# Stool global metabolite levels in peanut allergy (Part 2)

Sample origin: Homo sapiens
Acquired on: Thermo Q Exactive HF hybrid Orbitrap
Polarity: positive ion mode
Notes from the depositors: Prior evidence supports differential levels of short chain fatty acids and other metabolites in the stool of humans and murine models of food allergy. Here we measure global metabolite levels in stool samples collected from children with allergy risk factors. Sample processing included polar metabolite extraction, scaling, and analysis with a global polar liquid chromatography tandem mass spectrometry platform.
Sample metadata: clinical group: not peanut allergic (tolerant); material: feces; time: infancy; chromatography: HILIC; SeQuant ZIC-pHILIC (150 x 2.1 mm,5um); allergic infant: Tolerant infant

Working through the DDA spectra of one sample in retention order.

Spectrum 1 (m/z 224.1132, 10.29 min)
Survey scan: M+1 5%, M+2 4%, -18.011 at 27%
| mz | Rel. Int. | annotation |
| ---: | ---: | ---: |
| 56.0504 | 64 | C3H6N+ loss of C5H12O6 |
| 62.0609 | 23 | C2H8NO+ loss of C6H10O5 |
| 73.0656 | 24 |  |
| 74.0611 | 114 | C3H8NO+ loss of C5H10O5 |
| 86.0607 | 117 | C4H8NO+ loss of C4H10O5 |
| 97.0289 | 21 | C5H5O2+ loss of C3H13NO4 |
| 128.0713 | 26 | C6H10NO2+ loss of C2H8O4 |
| 158.0817 | 87 | C7H12NO3+ loss of CH6O3 |
| 170.0810 | 21 | C8H12NO3+ loss of 3 H2O |
| 188.0918 | 343 | C8H14NO4+ loss of 2 H2O |
| 206.1024 | 1000 | C8H16NO5+ loss of H2O |
| 224.1132 | 235 | precursor |
What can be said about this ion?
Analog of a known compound (O=CC(NCC(O)CO)C(O)C(O)C(O)CO); mass difference -30.0106, -CH2O. Likely C8H17NO6, observed as [M+H]+. The formula is firmer than the structure.

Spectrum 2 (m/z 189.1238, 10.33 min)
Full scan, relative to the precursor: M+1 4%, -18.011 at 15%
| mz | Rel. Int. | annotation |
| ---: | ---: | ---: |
| 57.0345 | 57 | C3H5O+ loss of C5H12N2O2 |
| 70.0659 | 646 | C4H8N+ loss of C4H9NO3 |
| 71.0501 | 22 |  |
| 107.8735 | 21 |  |
| 115.0869 | 1000 | C5H11N2O+ loss of C3H6O2 |
| 116.0709 | 108 | C5H10NO2+ loss of C3H7NO |
| 126.0918 | 114 | C7H12NO+ loss of CH5NO2 |
| 133.0980 | 53 | C5H13N2O2+ loss of C3H4O |
| 153.1026 | 138 | C8H13N2O+ loss of 2 H2O |
| 171.1131 | 259 | C8H15N2O2+ loss of H2O |
| 172.0965 | 228 | C8H14NO3+ loss of NH3 |
| 189.1235 | 600 | precursor |
What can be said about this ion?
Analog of 3-hydroxybutyroyl ornithine (CC(O)CC(=O)NC(CCCN)C(=O)O); mass difference -30.0106, -CH2O. Formula C8H16N2O3, [M+H]+. Treat the relationship as a lead only.

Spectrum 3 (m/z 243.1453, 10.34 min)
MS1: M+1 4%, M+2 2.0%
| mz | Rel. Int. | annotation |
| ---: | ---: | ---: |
| 58.0660 | 103 | C3H8N+ loss of C7H11N3O3 |
| 70.0659 | 577 | C4H8N+ loss of C6H11N3O3 |
| 84.0815 | 38 | C5H10N+ loss of C5H9N3O3 |
| 116.0709 | 202 | C5H10NO2+ loss of C5H9N3O |
| 128.0821 | 338 | C5H10N3O+ loss of C5H9NO2 |
| 180.1132 | 169 | C9H14N3O+ loss of CH5NO2 |
| 198.1240 | 50 | C9H16N3O2+ loss of CH3NO |
| 225.1337 | 17 |  |
| 226.1187 | 46 | C10H16N3O3+ loss of NH3 |
| 243.1454 | 1000 | precursor |
Annotation?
C10H19N4O3+; most likely C10H18N4O3 as [M+H]+. No structure assigned. Likely class: Carboxylic acids and derivatives. Confidence 0.95.

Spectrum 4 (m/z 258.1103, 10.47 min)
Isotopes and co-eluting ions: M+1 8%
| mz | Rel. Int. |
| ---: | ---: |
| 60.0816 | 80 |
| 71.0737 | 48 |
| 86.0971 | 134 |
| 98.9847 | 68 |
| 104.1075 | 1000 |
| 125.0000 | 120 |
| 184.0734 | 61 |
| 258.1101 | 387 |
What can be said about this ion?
Not annotated.

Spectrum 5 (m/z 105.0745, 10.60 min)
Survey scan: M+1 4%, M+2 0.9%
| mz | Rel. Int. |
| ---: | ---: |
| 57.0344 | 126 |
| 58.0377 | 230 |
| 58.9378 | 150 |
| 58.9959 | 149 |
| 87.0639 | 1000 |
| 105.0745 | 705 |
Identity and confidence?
Not annotated.

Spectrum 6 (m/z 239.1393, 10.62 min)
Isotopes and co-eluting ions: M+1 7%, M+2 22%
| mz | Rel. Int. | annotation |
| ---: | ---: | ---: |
| 56.0504 | 58 | C3H6N+ loss of C9H13NO3 |
| 67.0550 | 44 | C5H7+ loss of C7H12N2O3 |
| 77.9443 | 20 |  |
| 84.0815 | 760 | C5H10N+ loss of C7H9NO3 |
| 110.0605 | 517 | C6H8NO+ loss of C6H11NO2 |
| 130.0865 | 469 | C6H12NO2+ loss of C6H7NO |
| 194.1180 | 45 | C11H16NO2+ loss of CH3NO |
| 239.1391 | 1000 | precursor |
Best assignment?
C12H19N2O3+; most likely C12H18N2O3 as [M+H]+. No structure assigned. Confidence 0.95.
Structure candidates for C12H18N2O3 [M+H]+, most likely first: 2-amino-6-(2-methyl-4-oxopyridin-1-yl)hexanoic acid, Cc1cc(=O)ccn1CCCCC(N)C(=O)O 8%; NC(CCCCNc1ccc(O)cc1)C(=O)O (in silico) 3%; other 89%

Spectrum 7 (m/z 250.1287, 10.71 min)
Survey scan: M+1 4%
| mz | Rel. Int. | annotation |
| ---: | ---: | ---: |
| 55.0551 | 86 | C4H7+ loss of C6H13NO6 |
| 83.0497 | 20 |  |
| 84.0815 | 31 |  |
| 100.0761 | 51 | C5H10NO+ loss of C5H10O5 |
| 101.0604 | 29 |  |
| 196.0968 | 123 | C10H14NO3+ loss of 3 H2O |
| 214.1074 | 105 | C10H16NO4+ loss of 2 H2O |
| 232.1181 | 1000 | C10H18NO5+ loss of H2O |
| 250.1287 | 392 | precursor |
Which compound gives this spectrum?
C10H20NO6+; most likely C10H19NO6 as [M+H]+. No structure assigned. Confidence 0.98.
Structure candidates for C10H19NO6 [M+H]+, most likely first: O=C(O)CCCCNCC1(O)OCC(O)C1O 22%; O=C(O)CCCCNCC(=O)C(O)C(O)CO (in silico) 7%; other 71%

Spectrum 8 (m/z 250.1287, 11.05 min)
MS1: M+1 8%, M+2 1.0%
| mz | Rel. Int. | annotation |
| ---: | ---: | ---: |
| 55.0551 | 81 | C4H7+ loss of C6H13NO6 |
| 84.0815 | 30 |  |
| 100.0761 | 38 |  |
| 101.0602 | 33 |  |
| 196.0966 | 98 | C10H14NO3+ loss of 3 H2O |
| 214.1081 | 117 | C10H16NO4+ loss of 2 H2O |
| 232.1181 | 1000 | C10H18NO5+ loss of H2O |
| 250.1286 | 400 | precursor |
Identity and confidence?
C10H20NO6+; most likely C10H19NO6 as [M+H]+. No structure assigned. Confidence 0.98.
Structure candidates for C10H19NO6 [M+H]+, most likely first: O=C(O)CCCCNCC1(O)OCC(O)C1O 22%; O=C(O)CCCCNCC(=O)C(O)C(O)CO (in silico) 7%; other 71%

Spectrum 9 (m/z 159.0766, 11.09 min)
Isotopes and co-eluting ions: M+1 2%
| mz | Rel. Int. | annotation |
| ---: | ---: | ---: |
| 58.9326 | 11 |  |
| 72.0452 | 77 | C3H6NO+ loss of C3H5NO2 |
| 77.9392 | 16 |  |
| 83.0611 | 177 | C4H7N2+ loss of C2H4O3 |
| 84.0451 | 68 | C4H6NO+ loss of C2H5NO2 |
| 95.0609 | 26 | C5H7N2+ loss of CH2O2 + H2O |
| 96.0444 | 11 | C5H6NO+ loss of CH5NO2 |
| 107.8676 | 8 |  |
| 113.0713 | 246 | C5H9N2O+ loss of CH2O2 |
| 117.0664 | 11 | C4H9N2O2+ loss of C2H2O |
| 141.0658 | 13 | C6H9N2O2+ loss of H2O |
| 159.0766 | 1000 | precursor |
Annotation?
Level 2: 5-hydroxyectoine | C6H10N2O3 | [M+H]+ | CC1=NC(C(=O)O)C(O)CN1

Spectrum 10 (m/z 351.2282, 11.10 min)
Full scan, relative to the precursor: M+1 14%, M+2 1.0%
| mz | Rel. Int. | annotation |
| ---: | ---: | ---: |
| 56.0504 | 37 | C3H6N+ |
| 67.0550 | 38 | C5H7+ |
| 84.0815 | 433 | C5H10N+ |
| 85.0292 | 19 | C4H5O2+ |
| 93.0579 | 62 | C6H7N+• |
| 106.0658 | 32 | C7H8N+ |
| 110.0605 | 9 |  |
| 120.0810 | 21 | C8H10N+ |
| 130.0865 | 147 | C6H12NO2+ |
| 132.0807 | 9 |  |
| 134.0966 | 10 |  |
| 176.1432 | 20 | C12H18N+ loss of C7H13NO4 |
| 204.1385 | 67 | C13H18NO+ loss of C6H13NO3 |
| 222.1490 | 338 | C13H20NO2+ loss of C6H11NO2 |
| 300.3194 | 12 |  |
| 306.2074 | 24 | C18H28NO3+ loss of CH3NO |
| 351.2278 | 1000 | precursor |
What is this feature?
C19H31N2O4+ fits the precursor and fragments; [M+H]+ of C19H30N2O4. Structure not assigned.

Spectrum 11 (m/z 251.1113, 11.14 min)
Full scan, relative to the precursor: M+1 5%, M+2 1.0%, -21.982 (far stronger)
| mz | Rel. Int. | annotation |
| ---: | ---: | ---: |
| 77.9233 | 6 |  |
| 77.9330 | 7 |  |
| 77.9399 | 7 |  |
| 77.9458 | 10 |  |
| 77.9563 | 5 |  |
| 77.9989 | 8 |  |
| 78.0185 | 8 |  |
| 78.0892 | 6 |  |
| 84.0814 | 6 |  |
| 107.8811 | 8 |  |
| 190.0952 | 72 | C8H13N3NaO+ loss of CH3NO2 |
| 191.0448 | 5 |  |
| 206.0901 | 194 | C8H13N3NaO2+ loss of CH3NO |
| 208.1060 | 7 |  |
| 233.0996 | 11 |  |
| 233.1226 | 36 |  |
| 234.0849 | 231 | C9H13N3NaO3+ loss of NH3 |
| 236.7499 | 6 |  |
| 251.1114 | 1000 | precursor |
Identity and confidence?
Composition C9H16N4NaO3+; not identified further. Likely class: Carboxylic acids and derivatives. Confidence 0.92.

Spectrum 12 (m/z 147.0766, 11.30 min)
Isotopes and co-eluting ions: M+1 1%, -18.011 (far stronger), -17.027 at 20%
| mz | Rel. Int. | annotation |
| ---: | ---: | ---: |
| 56.0505 | 83 | C3H6N+ loss of C2H5NO3 |
| 64.9282 | 45 |  |
| 81.0535 | 22 |  |
| 83.0693 | 29 |  |
| 84.0451 | 1000 | C4H6NO+ loss of CH5NO2 |
| 84.9185 | 31 |  |
| 84.9740 | 29 |  |
| 85.0200 | 26 |  |
| 88.0399 | 81 | C3H6NO2+ loss of C2H5NO |
| 88.0481 | 25 |  |
| 101.0713 | 49 | C4H9N2O+ loss of CH2O2 |
| 111.0642 | 26 |  |
| 123.9645 | 176 |  |
| 129.0745 | 43 |  |
| 130.0500 | 868 | C5H8NO3+ loss of NH3 |
| 147.0763 | 108 | precursor |
What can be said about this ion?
C5H10N2O3, seen as [M+H]+; assigned to Glutamine, NC(=O)CCC(N)C(=O)O. Confidence 0.90.
Structure candidates for C5H10N2O3 [M+H]+, most likely first: Glutamine, NC(=O)CCC(N)C(=O)O 90%; other 10%

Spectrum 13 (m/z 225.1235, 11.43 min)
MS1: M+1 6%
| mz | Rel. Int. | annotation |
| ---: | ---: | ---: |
| 56.0504 | 50 | C3H6N+ loss of C8H11NO3 |
| 67.0551 | 50 | C5H7+ loss of C6H10N2O3 |
| 84.0815 | 1000 | C5H10N+ loss of C6H7NO3 |
| 96.0450 | 243 | C5H6NO+ loss of C6H11NO2 |
| 130.0864 | 753 | C6H12NO2+ loss of C5H5NO |
| 180.1015 | 23 |  |
| 225.1234 | 708 | precursor |
Annotation?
Composition C11H17N2O3+; not identified further. Likely class: Carboxylic acids and derivatives. Confidence 1.00.
Structure candidates, most likely first: 2-amino-6-(3-hydroxypyridin-1-ium-1-yl)hexanoic acid, NC(CCCC[n+]1cccc(O)c1)C(=O)O as [M]+ 30%; NC(CCCCn1ccc(=O)cc1)C(=O)O as [M+H]+ (in silico) 4%; other 66%

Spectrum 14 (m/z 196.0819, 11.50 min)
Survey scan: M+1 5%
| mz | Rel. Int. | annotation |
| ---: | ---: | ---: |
| 58.9357 | 53 |  |
| 68.9518 | 49 |  |
| 75.0447 | 292 | C3H7O2+ loss of C3H7NO4 |
| 78.0257 | 57 |  |
| 78.0340 | 51 | C5H4N+ loss of CH10O6 |
| 78.1098 | 51 |  |
| 87.0448 | 721 | C4H7O2+ loss of C2H7NO4 |
| 132.0696 | 71 |  |
| 132.0795 | 80 |  |
| 133.0497 | 1000 | C5H9O4+ loss of CH5NO2 |
| 154.0548 | 90 |  |
| 159.0661 | 80 |  |
| 161.0439 | 57 | C6H9O5+ loss of H2O + NH3 |
| 179.0547 | 189 | C6H11O6+ loss of NH3 |
| 193.7705 | 49 |  |
Best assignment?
Composition C6H14NO6+; not identified further. Confidence 0.96.

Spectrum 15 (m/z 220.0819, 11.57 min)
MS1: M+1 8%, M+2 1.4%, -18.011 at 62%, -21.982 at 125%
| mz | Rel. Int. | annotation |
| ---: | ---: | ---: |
| 55.0191 | 84 |  |
| 56.0503 | 357 | C3H6N+ loss of C5H8O6 |
| 62.9885 | 43 |  |
| 68.8987 | 46 |  |
| 68.9355 | 48 |  |
| 73.0292 | 156 | C3H5O2+ loss of C5H9NO4 |
| 74.0609 | 660 | C3H8NO+ loss of C5H6O5 |
| 74.8857 | 52 |  |
| 74.8931 | 51 |  |
| 74.9014 | 73 |  |
| 74.9388 | 63 |  |
| 86.0608 | 66 | C4H8NO+ loss of C4H6O5 |
| 101.0238 | 477 | C4H5O3+ loss of C4H9NO3 |
| 102.0555 | 425 | C4H8NO2+ loss of C4H6O4 |
| 120.0659 | 1000 | C4H10NO3+ loss of C4H4O3 |
| 120.8998 | 52 |  |
| 138.0551 | 338 | C7H8NO2+ loss of CH6O4 |
| 156.0658 | 440 | C7H10NO3+ loss of CH2O2 + H2O |
| 166.0504 | 73 | C8H8NO3+ loss of 3 H2O |
| 174.0767 | 183 | C7H12NO4+ loss of CH2O2 |
| 184.0603 | 432 | C8H10NO4+ loss of 2 H2O |
| 202.0711 | 479 | C8H12NO5+ loss of H2O |
| 220.0813 | 198 | precursor |
Best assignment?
C8H14NO6+; most likely C8H13NO6 as [M+H]+. No structure assigned. Likely class: Carboxylic acids and derivatives. Confidence 1.00.
Structure candidates for C8H13NO6 [M+H]+, most likely first: 2-(3-carboxypropanoylamino)-3-hydroxybutanoic acid, CC(O)C(NC(=O)CCC(=O)O)C(=O)O (in silico) 14%; 2-(3-carboxypropanoylamino)-4-hydroxybutanoic acid, O=C(O)CCC(=O)NC(CCO)C(=O)O (in silico) 4%; O-succinyl-homoserine, NC(CCOC(=O)CCC(=O)O)C(=O)O 3%; other 79%

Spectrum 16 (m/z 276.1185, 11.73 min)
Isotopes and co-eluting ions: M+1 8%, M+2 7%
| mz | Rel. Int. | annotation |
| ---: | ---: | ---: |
| 70.0658 | 6 | C4H8N+ |
| 81.0342 | 6 | C5H5O+ loss of C5H13N3O5 |
| 84.0450 | 7 | C4H6NO+ loss of C6H12N2O5 |
| 84.0814 | 15 | C5H10N+ loss of C5H8N2O6 |
| 87.0559 | 13 | C3H7N2O+ loss of C7H11NO5 |
| 90.0555 | 42 | C3H8NO2+ loss of C7H10N2O4 |
| 97.0290 | 23 | C5H5O2+ loss of C5H13N3O4 |
| 132.0768 | 44 | C4H10N3O2+ loss of C6H8O4 |
| 144.0658 | 7 | C6H10NO3+ loss of C4H8N2O3 |
| 170.0562 | 12 | C6H8N3O3+ loss of C4H10O3 |
| 258.1084 | 75 | C10H16N3O5+ loss of H2O |
| 276.1190 | 1000 | precursor |
What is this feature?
Ion formula probably C10H18N3O6+. Confidence 0.59.

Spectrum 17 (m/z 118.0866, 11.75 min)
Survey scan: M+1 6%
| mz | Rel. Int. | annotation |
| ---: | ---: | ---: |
| 55.0551 | 531 | C4H7+ loss of CH5NO2 |
| 56.0504 | 402 | C3H6N+ loss of C2H6O2 |
| 59.0500 | 121 | C3H7O+ loss of C2H5NO |
| 72.0815 | 37 | C4H10N+ loss of CH2O2 |
| 82.0659 | 35 | C5H8N+ loss of 2 H2O |
| 83.0499 | 188 | C5H7O+ loss of H2O + NH3 |
| 100.0763 | 351 | C5H10NO+ loss of H2O |
| 101.0602 | 1000 | C5H9O2+ loss of NH3 |
| 118.0866 | 149 | precursor |
Annotation?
Level 3: C5H11NO2 | [M+H]+ | 5-aminopentanoate or isomer | NCCCCC(=O)O Alternative with the same formula: 3-Amino-2,2-dimethylpropanoic acid (CC(C)(CN)C(=O)O). Compound class: Carboxylic acids and derivatives.

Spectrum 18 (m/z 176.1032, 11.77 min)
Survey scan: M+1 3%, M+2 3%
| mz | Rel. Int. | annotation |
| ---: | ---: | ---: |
| 55.0187 | 26 | C3H3O+ loss of C3H11N3O2 |
| 60.0565 | 62 |  |
| 70.0296 | 23 | C3H4NO+ loss of C3H10N2O2 |
| 70.0659 | 120 | C4H8N+ loss of C2H6N2O3 |
| 71.0499 | 222 | C4H7O+ loss of C2H7N3O2 |
| 71.0691 | 52 |  |
| 74.0244 | 31 | C2H4NO2+ loss of C4H10N2O |
| 77.9433 | 7 |  |
| 86.0241 | 14 | C3H4NO2+ loss of C3H10N2O |
| 88.0400 | 47 | C3H6NO2+ loss of C3H8N2O |
| 98.0243 | 18 | C4H4NO2+ loss of C2H10N2O |
| 104.0345 | 16 | C3H6NO3+ loss of C3H8N2 |
| 113.0793 | 9 |  |
| 115.0870 | 29 | C5H11N2O+ loss of CH3NO2 |
| 116.0346 | 83 | C4H6NO3+ loss of C2H8N2 |
| 116.0905 | 79 |  |
| 117.0549 | 31 | C5H9O3+ loss of CH5N3 |
| 117.0742 | 20 |  |
| 130.0498 | 22 | C5H8NO3+ loss of CH6N2 |
| 130.0977 | 251 | C5H12N3O+ loss of CH2O2 |
| 134.0448 | 65 |  |
| 134.0813 | 50 | C5H12NO3+ loss of CH2N2 |
| 140.0347 | 28 |  |
| 140.0897 | 7 |  |
| 158.0450 | 144 |  |
| 158.1006 | 21 |  |
| 159.0860 | 47 |  |
| 176.1030 | 1000 | precursor |
Identity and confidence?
C6H14N3O3+; most likely C6H13N3O3 as [M+H]+. No structure assigned. Confidence 0.96.
Structure candidates for C6H13N3O3 [M+H]+, most likely first: 5-Guanidino-2-hydroxypentanoic acid, N=C(N)NCCCC(O)C(=O)O 45%; other 55%

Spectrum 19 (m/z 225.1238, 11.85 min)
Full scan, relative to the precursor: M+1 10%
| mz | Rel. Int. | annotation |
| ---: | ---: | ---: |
| 56.0504 | 51 | C3H6N+ loss of C8H11NO3 |
| 67.0552 | 23 |  |
| 84.0814 | 1000 | C5H10N+ loss of C6H7NO3 |
| 96.0449 | 259 | C5H6NO+ loss of C6H11NO2 |
| 130.0865 | 775 | C6H12NO2+ loss of C5H5NO |
| 225.1234 | 744 | precursor |
Best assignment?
Composition C11H17N2O3+; not identified further. Likely class: Carboxylic acids and derivatives. Confidence 1.00.
Structure candidates, most likely first: 2-amino-6-(3-hydroxypyridin-1-ium-1-yl)hexanoic acid, NC(CCCC[n+]1cccc(O)c1)C(=O)O as [M]+ 30%; NC(CCCCn1ccc(=O)cc1)C(=O)O as [M+H]+ (in silico) 4%; other 66%

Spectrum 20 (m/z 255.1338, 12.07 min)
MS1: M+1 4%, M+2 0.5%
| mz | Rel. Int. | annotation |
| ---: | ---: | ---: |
| 56.0503 | 69 | C3H6N+ loss of C9H13NO4 |
| 67.0550 | 52 | C5H7+ loss of C7H12N2O4 |
| 84.0815 | 1000 | C5H10N+ loss of C7H9NO4 |
| 108.0448 | 173 | C6H6NO+ loss of C6H13NO3 |
| 126.0552 | 444 | C6H8NO2+ loss of C6H11NO2 |
| 130.0865 | 649 | C6H12NO2+ loss of C6H7NO2 |
| 210.1126 | 23 |  |
| 255.1339 | 997 | precursor |
Best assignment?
Composition C12H19N2O4+; not identified further. Likely class: Carboxylic acids and derivatives. Confidence 1.00.

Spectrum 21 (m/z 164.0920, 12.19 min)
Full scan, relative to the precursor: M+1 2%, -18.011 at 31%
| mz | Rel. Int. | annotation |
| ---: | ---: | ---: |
| 55.0552 | 54 |  |
| 56.0504 | 62 | C3H6N+ loss of C3H8O4 |
| 58.0661 | 53 |  |
| 74.0246 | 51 |  |
| 74.0610 | 48 | C3H8NO+ loss of C3H6O3 |
| 82.0658 | 82 |  |
| 86.0608 | 158 |  |
| 100.0250 | 37 |  |
| 100.0761 | 140 | C5H10NO+ loss of CH2O2 + H2O |
| 101.0600 | 162 |  |
| 118.0863 | 71 | C5H12NO2+ loss of CH2O2 |
| 128.0706 | 147 | C6H10NO2+ loss of 2 H2O |
| 146.0811 | 1000 | C6H12NO3+ loss of H2O |
| 164.0918 | 239 | precursor |
Best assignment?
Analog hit: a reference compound | CCNC(C(=O)O)C(C)O | [M+H]+ | delta +15.9949 | +O. That gives C6H13NO4 ([M+H]+). The link is tentative.

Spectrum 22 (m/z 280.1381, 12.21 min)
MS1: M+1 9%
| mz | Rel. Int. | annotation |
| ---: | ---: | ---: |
| 55.0551 | 79 |  |
| 56.0504 | 26 |  |
| 72.0814 | 21 |  |
| 84.0815 | 107 | C5H10N+ loss of C6H12O7 |
| 97.0288 | 27 | C5H5O2+ loss of C6H17NO5 |
| 100.0762 | 32 | C5H10NO+ loss of C6H12O6 |
| 101.0601 | 37 |  |
| 112.0761 | 30 | C6H10NO+ loss of C5H12O6 |
| 130.0859 | 36 | C6H12NO2+ loss of C5H10O5 |
| 196.0968 | 65 | C10H14NO3+ loss of CH8O4 |
| 244.1179 | 118 | C11H18NO5+ loss of 2 H2O |
| 262.1287 | 1000 | C11H20NO6+ loss of H2O |
| 280.1395 | 481 | precursor |
Identity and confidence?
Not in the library, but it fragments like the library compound (CC(CO)NC(C=O)C(O)C(O)C(O)CO) offset by +42.0106 = +C2H2O. That gives C11H21NO7 ([M+H]+). The formula is firmer than the structure.
